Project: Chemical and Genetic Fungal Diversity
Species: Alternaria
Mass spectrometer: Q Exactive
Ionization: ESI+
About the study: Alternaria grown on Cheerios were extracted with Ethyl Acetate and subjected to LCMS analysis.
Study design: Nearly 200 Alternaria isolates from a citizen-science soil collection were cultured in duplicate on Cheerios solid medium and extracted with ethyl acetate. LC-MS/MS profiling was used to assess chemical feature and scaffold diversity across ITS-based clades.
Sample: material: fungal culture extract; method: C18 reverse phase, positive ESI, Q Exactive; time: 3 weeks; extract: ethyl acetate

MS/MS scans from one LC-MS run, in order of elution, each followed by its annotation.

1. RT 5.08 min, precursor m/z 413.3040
147.116   8.1% [C11H15+]; 157.101   8.3% [C12H13+]; 159.116   7.3% [C12H15+]; 171.116   5.7% [C13H15+]; 253.194   100.0% [C19H25+ (C8H16O3 lost)]; 254.198   13.3%; 271.205   12.6% [C19H27O+ (C8H14O2 lost)]; 337.252   5.8%; 395.293   22.6% [C27H39O2+ (H2O lost)]; 413.304   15.3% [precursor]
Assignment: Level 3: related to the [M+H-H2O]+ ion of diosgenin, CC1CCC2(OC1)OC1CC3C4CC=C5CC(O)CCC5(C)C4CCC3(C)C1C2C, with +O (+15.9949 Da). That gives C27H41O3+. The link is tentative.

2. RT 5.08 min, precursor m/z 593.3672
85.028   24.6% [C4H5O2+]; 121.101   10.9% [C9H13+]; 147.116   14.6% [C11H15+]; 157.101   30.4% [C12H13+]; 159.117   11.4% [C12H15+]; 253.195   100.0% [C19H25+]; 254.198   10.8%; 271.205   43.1% [C19H27O+]; 433.257   25.3% [C25H37O6+ (C8H16O3 lost)]; 575.356   27.2% [C33H51O8+ (H2O lost)]
Assignment: Ion formula C33H53O9+; adduct and structure open. Class: Steroids and steroid derivatives. (p = 1.00)

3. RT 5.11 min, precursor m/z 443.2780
95.085   21.5% [C7H11+]; 107.085   21.7% [C8H11+]; 119.085   19.1% [C9H11+]; 121.065   17.9% [C8H9O+]; 165.054   19.9% [C9H9O3+]; 173.096   19.1% [C12H13O+]; 265.158   21.2% [C19H21O+ (C8H18O4 lost)]; 407.256   17.2% [C27H35O3+ (2 H2O lost)]; 425.266   21.5%; 443.278   100.0% [precursor]
Assignment: Ion formula C27H39O5+; adduct and structure open. (p = 0.98)

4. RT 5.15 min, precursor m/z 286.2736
67.054   4.6% [C5H7+]; 81.070   7.0% [C6H9+]; 93.070   4.5% [C7H9+ (C10H27NO2 lost)]; 95.085   7.9% [C7H11+ (C10H25NO2 lost)]; 113.059   5.4% [C6H9O2+ (C11H27N lost)]; 121.101   5.4% [C9H13+ (C8H23NO2 lost)]; 250.252   27.7% [C17H32N+ (2 H2O lost)]; 268.263   100.0% [C17H34NO+ (H2O lost)]; 269.266   11.4%; 286.273   4.7% [precursor]
Assignment: Ion C17H36NO2+, likely [M+H]+ of C17H35NO2; structure open. (p = 0.96)

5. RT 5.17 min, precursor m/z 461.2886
67.054   25.6% [C5H7+]; 85.065   94.9% [C5H9O+]; 95.049   27.5% [C6H7O+]; 113.059   95.5% [C6H9O2+]; 283.169   68.6% [C19H23O2+ (C8H18O4 lost)]; 385.236   39.9% [C24H33O4+ (C3H8O2 lost)]; 407.257   23.9% [C27H35O3+ (3 H2O lost)]; 425.268   42.1% [C27H37O4+ (2 H2O lost)]; 443.278   100.0% [C27H39O5+ (H2O lost)]; 461.293   33.3% [precursor]
Assignment: Ion formula C27H41O6+; adduct and structure open. (p = 1.00)

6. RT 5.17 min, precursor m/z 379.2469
95.049   23.9% [C6H7O+]; 109.101   35.3% [C8H13+]; 119.085   26.5% [C9H11+]; 123.044   36.1% [C7H7O2+]; 141.054   34.9% [C7H9O3+]; 189.163   52.3% [C14H21+ (C8H14O5 lost)]; 221.116   43.1% [C13H17O3+ (C9H18O2 lost)]; 311.200   27.6% [C21H27O2+ (CH8O3 lost)]; 329.210   100.0% [C21H29O3+ (CH6O2 lost)]; 347.221   77.9% [C21H31O4+ (CH4O lost)]
Assignment: Ion C22H35O5+, likely [M+H]+ of C22H34O5; structure open. Class: Prenol lipids. (p = 0.99)

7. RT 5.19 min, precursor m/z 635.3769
109.028   21.8% [C6H5O2+]; 127.039   28.7% [C6H7O3+]; 147.117   13.0% [C11H15+]; 157.101   27.6% [C12H13+]; 187.060   30.0% [C8H11O5+]; 253.195   100.0% [C19H25+]; 271.205   19.3% [C19H27O+]; 401.229   23.8%; 475.268   18.6% [C27H39O7+ (C8H16O3 lost)]; 617.368   21.8% [C35H53O9+ (H2O lost)]
Assignment: Ion formula C35H55O10+; adduct and structure open. Class: Steroids and steroid derivatives. (p = 0.98)

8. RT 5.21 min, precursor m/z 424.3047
109.101   14.0% [C8H13+]; 119.085   12.2% [C9H11+]; 123.044   12.1% [C7H7O2+]; 141.054   15.2% [C7H9O3+]; 189.163   24.8% [C14H21+]; 221.116   20.9% [C13H17O3+]; 311.200   16.0% [C21H27O2+ (C3H15NO3 lost)]; 329.210   72.9% [C21H29O3+ (C3H13NO2 lost)]; 347.221   100.0% [C21H31O4+ (C3H11NO lost)]; 348.224   14.3%
Assignment: Ion formula C24H42NO5+; adduct and structure open. (p = 0.91).
Ranked candidates for C24H38O5 [M+NH4]+: 6,7-Diacetoxy-8,14-labdadiene-13-ol, C=CC(C)(O)CCC1=C(C)C(OC(C)=O)C(OC(C)=O)C2C(C)(C)CCCC12C: 14%; CC(=O)OCC=C(C)C(CC1C(C)C(=O)CC2C(C)(C)CCCC12C)OC(C)=O: 4%; not listed: 82%

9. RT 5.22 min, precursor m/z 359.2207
81.070   22.7% [C6H9+]; 97.065   34.0% [C6H9O+]; 107.049   26.5% [C7H7O+]; 109.101   25.6% [C8H13+]; 135.044   47.3% [C8H7O2+]; 151.039   29.1% [C8H7O3+]; 177.088   33.0%; 203.106   29.2% [C13H15O2+ (C9H16O2 lost)]; 313.193   22.1%; 341.211   100.0% [C22H29O3+ (H2O lost)]
Assignment: Ion formula C22H31O4+; adduct and structure open. (p = 1.00)

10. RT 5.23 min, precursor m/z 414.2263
105.070   58.2% [C8H9+]; 121.065   34.2% [C8H9O+]; 161.132   71.7% [C12H17+]; 162.055   44.3% [C9H8NO2+]; 164.070   52.2% [C9H10NO2+]; 190.086   67.5% [C11H12NO2+]; 208.096   58.1% [C11H14NO3+]; 253.195   97.7% [C19H25+ (C5H7NO5 lost)]; 282.185   89.3% [C19H24NO+ (C5H8O4 lost)]; 324.195   100.0% [C21H26NO2+ (C3H6O3 lost)]
Assignment: Ion formula C24H32NO5+; adduct and structure open. (p = 0.95)

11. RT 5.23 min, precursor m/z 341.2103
81.070   31.1% [C6H9+]; 95.085   30.1% [C7H11+]; 97.065   40.6% [C6H9O+]; 107.049   34.3% [C7H7O+]; 109.101   45.9% [C8H13+]; 135.044   64.1% [C8H7O2+]; 135.117   29.8% [C10H15+]; 151.039   70.1% [C8H7O3+ (C14H22 lost)]; 203.106   31.9% [C13H15O2+ (C9H14O lost)]; 341.210   100.0% [precursor]
Assignment: Ion formula C22H29O3+; adduct and structure open. (p = 1.00)

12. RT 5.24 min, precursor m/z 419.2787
81.070   68.2% [C6H9+]; 93.070   51.2% [C7H9+]; 95.085   61.7% [C7H11+]; 107.085   50.4% [C8H11+]; 121.101   56.7% [C9H13+]; 133.101   66.4% [C10H13+]; 135.117   96.6% [C10H15+]; 189.163   100.0% [C14H21+]; 383.257   51.2% [C25H35O3+ (2 H2O lost)]; 401.268   58.3% [C25H37O4+ (H2O lost)]
Assignment: Ion C25H39O5+, likely [M+H]+ of C25H38O5; structure open. (p = 0.85)

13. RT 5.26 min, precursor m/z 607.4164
58.065   20.9% [C3H8N+]; 100.112   45.9% [C6H14N+]; 114.055   57.0% [C5H8NO2+]; 157.097   100.0% [C7H13N2O2+]; 183.149   59.8% [C10H19N2O+]; 242.186   38.9% [C12H24N3O2+]; 270.181   64.2% [C13H24N3O3+]; 338.243   28.7% [C18H32N3O3+]; 480.317   39.1% [C24H42N5O5+ (C7H13NO lost)]; 607.417   37.8% [precursor]
Assignment: Ion C31H55N6O6+, likely [M+H]+ of C31H54N6O6; structure open. (p = 0.99)

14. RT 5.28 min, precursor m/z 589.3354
95.085   7.9% [C7H11+]; 109.028   7.8% [C6H5O2+]; 127.039   7.7% [C6H7O3+]; 135.117   8.6% [C10H15+]; 147.116   6.9% [C11H15+]; 187.060   7.7% [C8H11O5+]; 349.252   11.3% [C25H33O+]; 367.262   33.8% [C25H35O2+]; 385.272   100.0% [C25H37O3+]; 386.276   13.3%
Assignment: Ion C33H49O9+, likely [M+H]+ of C33H48O9; structure open. (p = 0.91)

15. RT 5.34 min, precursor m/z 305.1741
113.059   83.1% [C6H9O2+ (C12H16O2 lost)]; 114.063   8.6%; 121.028   14.6% [C7H5O2+ (C11H20O2 lost)]; 139.039   7.7% [C7H7O3+ (C11H18O lost)]; 165.054   47.2% [C9H9O3+ (C9H16O lost)]; 231.101   6.6% [C14H15O3+ (C4H10O lost)]; 232.108   8.1%; 235.148   5.9%; 287.163   100.0% [C18H23O3+ (H2O lost)]; 288.167   13.3%
Assignment: Ion formula C18H25O4+; adduct and structure open. (p = 1.00)

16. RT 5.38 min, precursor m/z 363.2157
95.085   33.3% [C7H11+]; 107.085   34.5% [C8H11+]; 123.044   100.0% [C7H7O2+]; 141.054   34.7% [C7H9O3+]; 205.158   37.4% [C14H21O+ (C7H10O4 lost)]; 223.169   60.4% [C14H23O2+ (C7H8O3 lost)]; 309.184   36.5% [C21H25O2+ (3 H2O lost)]; 327.195   57.2% [C21H27O3+ (2 H2O lost)]; 345.205   85.3% [C21H29O4+ (H2O lost)]; 363.216   87.9% [precursor]
Assignment: Ion C21H31O5+, likely [M+H]+ of C21H30O5; structure open. Class: Prenol lipids. (p = 0.97).
Ranked candidates for C21H30O5 [M+H]+: Tricycloalternarene K, CC(CCCC(C)C1=CCC2(C)OC3=C(CC12)C(=O)CCC3O)C(=O)O: 8%; CC(CCCC(C)C1=CCC2(C)OC3=C(CC12)C(=O)C(O)CC3)C(=O)O: 4%; CC(C=O)=CCCC(C)C1=CCC(C)(O)C1CC1=C(O)CCC(O)C1=O: 3%; not listed: 85%

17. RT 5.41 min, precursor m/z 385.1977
95.085   3.2% [C7H11+]; 107.085   2.5% [C8H11+]; 163.036   16.9% [C7H8NaO3+]; 245.151   42.0% [C14H22NaO2+ (C7H8O3 lost)]; 246.154   3.7%; 322.310   8.7%; 349.252   2.7%; 367.262   6.4%; 368.315   3.6%; 385.197   100.0% [precursor]
Assignment: Ion C21H30NaO5+, likely [M+Na]+ of C21H30O5; structure open. (p = 0.91)

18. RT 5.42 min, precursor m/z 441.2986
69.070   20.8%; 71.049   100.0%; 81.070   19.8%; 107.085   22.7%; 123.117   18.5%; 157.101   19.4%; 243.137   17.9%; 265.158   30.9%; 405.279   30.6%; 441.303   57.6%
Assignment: Unknown.

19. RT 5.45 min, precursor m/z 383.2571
93.070   80.6% [C7H9+]; 95.085   92.4% [C7H11+]; 135.080   51.0% [C9H11O+]; 157.101   100.0% [C12H13+]; 163.072   50.1%; 171.116   60.2% [C13H15+]; 185.132   49.1% [C14H17+ (C11H18O3 lost)]; 213.163   74.0% [C16H21+ (C9H14O3 lost)]; 225.163   54.9% [C17H21+ (C8H14O3 lost)]; 365.247   72.8% [C25H33O2+ (H2O lost)]
Assignment: Ion formula C25H35O3+; adduct and structure open. (p = 1.00)

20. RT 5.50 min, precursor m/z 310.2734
113.083   3.6%; 260.237   3.5%; 275.200   2.4%; 292.263   100.0% [C19H34NO+ (H2O lost)]; 293.211   2.1%; 293.266   11.5%; 310.273   54.5% [precursor]
Assignment: Ion formula C19H36NO2+; adduct and structure open. (p = 0.99)

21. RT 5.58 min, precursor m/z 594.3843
100.112   45.3% [C6H14N+]; 114.055   46.6% [C5H8NO2+]; 157.097   26.1% [C7H13N2O2+]; 194.117   100.0% [C11H16NO2+]; 212.128   25.2% [C11H18NO3+]; 368.254   24.7% [C19H34N3O4+]; 439.290   38.3% [C22H39N4O5+ (C8H13NO2 lost)]; 453.306   40.2% [C23H41N4O5+ (C7H11NO2 lost)]; 481.301   39.5% [C24H41N4O6+ (C6H11NO lost)]; 594.384   61.3% [precursor]
Assignment: Ion formula C30H52N5O7+; adduct and structure open. Class: Peptidomimetics. (p = 1.00)

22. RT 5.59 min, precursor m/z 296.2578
67.054   8.0% [C5H7+]; 69.070   8.1% [C5H9+]; 74.023   17.5% [C2H4NO2+]; 81.070   12.7% [C6H9+]; 95.085   15.8% [C7H11+]; 109.101   6.7% [C8H13+ (C10H21NO2 lost)]; 121.101   7.9% [C9H13+ (C9H21NO2 lost)]; 250.252   81.0% [C17H32N+ (CH2O2 lost)]; 251.256   9.0%; 296.257   100.0% [precursor]
Assignment: Ion formula C18H34NO2+; adduct and structure open. (p = 0.99)

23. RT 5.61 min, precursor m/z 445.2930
67.054   23.4% [C5H7+]; 85.065   86.5% [C5H9O+]; 113.059   78.0% [C6H9O2+]; 267.174   100.0% [C19H23O+ (C8H18O4 lost)]; 297.221   65.3% [C21H29O+ (C6H12O4 lost)]; 351.231   25.0% [C24H31O2+ (C3H10O3 lost)]; 391.262   27.2% [C27H35O2+ (3 H2O lost)]; 409.273   70.3% [C27H37O3+ (2 H2O lost)]; 427.283   63.9% [C27H39O4+ (H2O lost)]; 445.295   73.3% [precursor]
Assignment: Ion formula C27H41O5+; adduct and structure open. (p = 1.00)

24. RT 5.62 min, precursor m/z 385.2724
81.070   91.5% [C6H9+]; 93.070   65.6% [C7H9+]; 95.085   95.0% [C7H11+]; 107.085   100.0% [C8H11+]; 109.101   61.4% [C8H13+]; 119.085   53.9% [C9H11+]; 121.101   65.2% [C9H13+]; 135.117   61.1% [C10H15+]; 149.132   52.3% [C11H17+]; 385.273   69.7% [precursor]
Assignment: Ion formula C25H37O3+; adduct and structure open. Class: Prenol lipids. (p = 1.00)

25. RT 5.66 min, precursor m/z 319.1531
79.053   2.0% [C6H7+]; 171.029   2.4% [C7H7O5+ (C11H16 lost)]; 179.033   6.6% [C9H7O4+ (C9H16O lost)]; 197.044   10.1% [C9H9O5+ (C9H14 lost)]; 245.080   2.4% [C14H13O4+ (C4H10O lost)]; 246.088   12.1% [C14H14O4+•]; 257.153   8.7% [C17H21O2+ (CH2O3 lost)]; 301.142   18.2% [C18H21O4+ (H2O lost)]; 302.146   2.3%; 319.153   100.0% [precursor]
Assignment: Ion C18H23O5+, likely [M+H]+ of C18H22O5; structure open. (p = 0.94)

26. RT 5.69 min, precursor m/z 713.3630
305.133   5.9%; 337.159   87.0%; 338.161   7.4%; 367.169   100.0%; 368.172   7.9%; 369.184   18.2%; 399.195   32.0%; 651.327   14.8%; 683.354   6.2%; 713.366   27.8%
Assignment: Unknown.

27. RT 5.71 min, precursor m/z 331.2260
95.049   48.7% [C6H7O+]; 109.101   100.0% [C8H13+]; 121.101   35.2% [C9H13+]; 123.044   45.3% [C7H7O2+]; 135.116   45.2% [C10H15+ (C11H16O3 lost)]; 141.054   53.1% [C7H9O3+ (C14H22 lost)]; 191.179   50.5% [C14H23+ (C7H8O3 lost)]; 295.205   37.8% [C21H27O+ (2 H2O lost)]; 313.215   64.7% [C21H29O2+ (H2O lost)]; 331.226   69.8% [precursor]
Assignment: Ion formula C21H31O3+; adduct and structure open. Class: Prenol lipids. (p = 1.00)

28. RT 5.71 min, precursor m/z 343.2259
67.054   16.1% [C5H7+]; 95.049   19.0% [C6H7O+]; 107.085   11.5% [C8H11+]; 109.101   100.0% [C8H13+]; 123.044   17.9% [C7H7O2+]; 145.101   12.0% [C11H13+ (C11H18O3 lost)]; 147.117   12.1% [C11H15+ (C11H16O3 lost)]; 155.070   14.1% [C8H11O3+ (C14H20 lost)]; 189.163   11.8% [C14H21+ (C8H10O3 lost)]; 343.230   24.7%
Assignment: Ion formula C22H31O3+; adduct and structure open. Class: Prenol lipids. (p = 1.00)

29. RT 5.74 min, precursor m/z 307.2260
81.070   100.0% [C6H9+]; 93.070   78.6% [C7H9+]; 95.085   71.8% [C7H11+]; 105.070   67.8% [C8H9+]; 119.085   72.5% [C9H11+ (C10H20O3 lost)]; 121.101   70.7% [C9H13+ (C10H18O3 lost)]; 133.101   84.3% [C10H13+ (C9H18O3 lost)]; 147.116   71.1% [C11H15+ (C8H16O3 lost)]; 237.163   64.2% [C18H21+ (CH10O3 lost)]; 289.219   85.0%
Assignment: Ion formula C19H31O3+; adduct and structure open. (p = 1.00)

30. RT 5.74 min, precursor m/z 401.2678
95.085   41.4% [C7H11+]; 109.101   38.6% [C8H13+]; 135.117   66.9% [C10H15+]; 145.101   55.7% [C11H13+]; 159.116   43.9% [C12H15+]; 177.088   71.5%; 255.210   62.2% [C19H27+ (C6H10O4 lost)]; 291.159   44.2% [C17H23O4+ (C8H14 lost)]; 355.262   100.0% [C24H35O2+ (CH2O2 lost)]; 401.268   72.0% [precursor]
Assignment: Ion formula C25H37O4+; adduct and structure open. (p = 1.00)

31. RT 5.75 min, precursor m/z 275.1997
93.070   11.6% [C7H9+ (C11H18O2 lost)]; 95.085   13.6% [C7H11+ (C11H16O2 lost)]; 119.085   12.0% [C9H11+ (C9H16O2 lost)]; 121.101   17.5% [C9H13+ (C9H14O2 lost)]; 133.101   21.5% [C10H13+ (C8H14O2 lost)]; 147.116   27.0% [C11H15+ (C7H12O2 lost)]; 161.132   49.5% [C12H17+ (C6H10O2 lost)]; 257.080   35.3%; 257.189   11.5% [C18H25O+ (H2O lost)]; 275.200   100.0% [precursor]
Assignment: Ion formula C18H27O2+; adduct and structure open. Class: Fatty Acyls. (p = 1.00)

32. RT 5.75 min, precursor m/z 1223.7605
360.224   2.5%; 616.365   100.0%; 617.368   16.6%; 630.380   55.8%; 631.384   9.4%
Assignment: No confident match or formula.

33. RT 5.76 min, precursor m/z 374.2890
74.023   26.7% [C2H4NO2+]; 81.070   11.2% [C6H9+]; 95.085   14.5% [C7H11+]; 109.101   7.1% [C8H13+]; 121.101   8.0% [C9H13+]; 250.252   59.9% [C17H32N+ (C3H8O5 lost)]; 268.263   50.3% [C17H34NO+ (C3H6O4 lost)]; 296.257   37.2% [C18H34NO2+ (C2H6O3 lost)]; 314.268   100.0% [C18H36NO3+ (C2H4O2 lost)]; 315.271   10.2%
Assignment: Ion C20H40NO5+, likely [M+H]+ of C20H39NO5; structure open. Class: Carboxylic acids and derivatives. (p = 0.96).
Ranked candidates for C20H39NO5 [M+H]+: CCCCCCCCCCCCCC(CC(O)C(N)C(=O)O)OC(C)=O (in silico): 12%; not listed: 88%

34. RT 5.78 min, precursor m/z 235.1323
119.085   7.6% [C9H11+ (C5H8O3 lost)]; 147.116   10.1% [C11H15+ (C3H4O3 lost)]; 157.101   14.1% [C12H13+ (C2H6O3 lost)]; 159.116   16.6% [C12H15+ (C2H4O3 lost)]; 175.111   16.9% [C12H15O+ (C2H4O2 lost)]; 185.096   12.1% [C13H13O+ (CH6O2 lost)]; 189.127   13.6% [C13H17O+ (CH2O2 lost)]; 193.122   7.9% [C12H17O2+ (C2H2O lost)]; 203.106   10.1% [C13H15O2+ (CH4O lost)]; 235.132   100.0% [precursor]
Assignment: Ion formula C14H19O3+; adduct and structure open. (p = 1.00)

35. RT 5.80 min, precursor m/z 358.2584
95.085   14.3% [C7H11+]; 113.096   17.4% [C7H13O+]; 121.101   16.3% [C9H13+]; 177.088   39.7%; 207.099   16.4%; 266.247   100.0% [C17H32NO+ (C2H4O4 lost)]; 284.258   41.8% [C17H34NO2+ (C2H2O3 lost)]; 294.242   32.4% [C18H32NO2+ (CH2O2 + H2O lost)]; 312.252   16.5% [C18H34NO3+ (CH2O2 lost)]; 340.247   61.3% [C19H34NO4+ (H2O lost)]
Assignment: Ion C19H36NO5+, likely [M+H]+ of C19H35NO5; structure open. (p = 0.99)

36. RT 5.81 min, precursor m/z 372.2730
113.059   100.0% [C6H9O2+]; 209.132   28.1%; 223.148   32.1%; 266.247   90.2% [C17H32NO+ (C3H6O4 lost)]; 268.263   53.6% [C17H34NO+ (C3H4O4 lost)]; 284.258   82.1% [C17H34NO2+ (C3H4O3 lost)]; 307.205   28.2%; 308.257   27.6% [C19H34NO2+ (CH2O2 + H2O lost)]; 326.268   24.0% [C19H36NO3+ (CH2O2 lost)]; 354.262   63.8% [C20H36NO4+ (H2O lost)]
Assignment: Ion C20H38NO5+, likely [M+H]+ of C20H37NO5; structure open. (p = 0.94)

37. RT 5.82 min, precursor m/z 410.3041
81.070   3.4% [C6H9+]; 95.085   4.4% [C7H11+]; 105.070   4.1% [C8H9+]; 107.085   4.4% [C8H11+]; 119.085   3.7% [C9H11+]; 145.101   3.2% [C11H13+]; 147.116   4.7% [C11H15+]; 159.116   3.8% [C12H15+]; 351.267   10.2% [C25H35O+ (C2H5NO lost)]; 410.304   100.0% [precursor]
Assignment: Ion formula C27H40NO2+; adduct and structure open. (p = 0.93)

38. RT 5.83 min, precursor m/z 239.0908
71.049   93.5% [C4H7O+ (C8H8O4 lost)]; 111.044   15.6% [C6H7O2+ (C6H8O3 lost)]; 127.039   15.1% [C6H7O3+ (C6H8O2 lost)]; 179.070   22.4% [C10H11O3+ (C2H4O2 lost)]; 181.049   60.6% [C9H9O4+ (C3H6O lost)]; 195.065   27.5% [C10H11O4+ (C2H4O lost)]; 197.080   38.4% [C10H13O4+ (C2H2O lost)]; 198.112   95.5%; 221.080   100.0% [C12H13O4+ (H2O lost)]; 239.091   40.5% [precursor]
Assignment: Ion formula C12H15O5+; adduct and structure open. (p = 1.00)
